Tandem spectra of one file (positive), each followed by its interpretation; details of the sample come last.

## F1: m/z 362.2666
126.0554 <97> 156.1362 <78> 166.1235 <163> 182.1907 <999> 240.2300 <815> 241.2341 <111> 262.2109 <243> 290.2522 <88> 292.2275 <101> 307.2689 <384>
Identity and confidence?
The ion is C20H37NNaO3+. This ion alone may not settle the call. Eluted at 6.3 min.
Peak formulas, by exact mass: 126.0554 C6H8NO2+; 166.1235 C10H16NO+; 182.1907 C12H24N+; 240.2300 C15H30NO+; 262.2109 C15H29NNaO+

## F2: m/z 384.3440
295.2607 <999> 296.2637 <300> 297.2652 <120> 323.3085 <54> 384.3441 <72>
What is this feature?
The ion is C23H46NO3+. Eluted at 8.1 min.
Peak formulas, by exact mass: 295.2607 C19H35O2+; 384.3441 precursor

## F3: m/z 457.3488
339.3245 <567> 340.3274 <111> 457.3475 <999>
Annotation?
Likely formula C24H50O6 ([M+Na]+, ion C24H50NaO6+). This ion alone may not settle the call. Eluted at 9.7 min.
Peak formulas, by exact mass: 339.3245 C22H43O2+; 457.3475 precursor

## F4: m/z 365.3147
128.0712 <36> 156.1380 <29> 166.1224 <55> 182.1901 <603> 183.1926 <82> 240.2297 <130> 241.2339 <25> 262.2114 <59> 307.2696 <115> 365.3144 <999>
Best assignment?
Likely formula C22H40N2O2 ([M+H]+, ion C22H41N2O2+). Eluted at 6.3 min.
Structure candidates for C22H40N2O2 [M+H]+, most likely first: CC1(C)CC2(CC(C)(C)N1)OC1(CCCCCCCCCCC1)NC2=O: 0.18; CCCCCCN1C(=O)C2(CC(C)(C)NC(C)(C)C2)OC12CCCCC2: 0.11; CC1(C)CC2(CC(C)(C)N1)OC(C1CCCCCCCCCC1)NC2=O: 0.07; CCCCCCCCC1CC2(C1)NC(=O)C1(CC(C)(C)NC(C)(C)C1)O2: 0.05; CC1(C)NCCC2(OC3(CCCCCCCCCCC3)NC2=O)C1(C)C: 0.04; not listed: 0.55
Peak formulas, by exact mass: 128.0712 C6H10NO2+; 156.1380 C9H18NO+; 166.1224 C10H16NO+; 182.1901 C12H24N+; 240.2297 C15H30NO+; 365.3144 precursor

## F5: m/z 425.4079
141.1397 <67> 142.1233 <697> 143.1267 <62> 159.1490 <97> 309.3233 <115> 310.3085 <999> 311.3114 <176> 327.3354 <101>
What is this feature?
Likely formula C26H52N2O2 ([M+H]+, ion C26H53N2O2+). Eluted at 11.0 min.
Structure candidates for C26H52N2O2 [M+H]+, most likely first: CCCCCCCCCCCCCCCCCC(=O)NCCNC(=O)CCCCC (in silico): 0.11; not listed: 0.89
Peak formulas, by exact mass: 141.1397 C8H17N2+; 142.1233 C8H16NO+; 159.1490 C8H19N2O+; 309.3233 C20H41N2+; 310.3085 C20H40NO+; 327.3354 C20H43N2O+

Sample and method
Species named by the depositors: Homo sapiens
Mass spectrometer: maXis
Preparation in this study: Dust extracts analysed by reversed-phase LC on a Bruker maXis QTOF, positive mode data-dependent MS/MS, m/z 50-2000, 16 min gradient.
Health: no asthma
Material: child mattress dust
Study: Mattress Dust
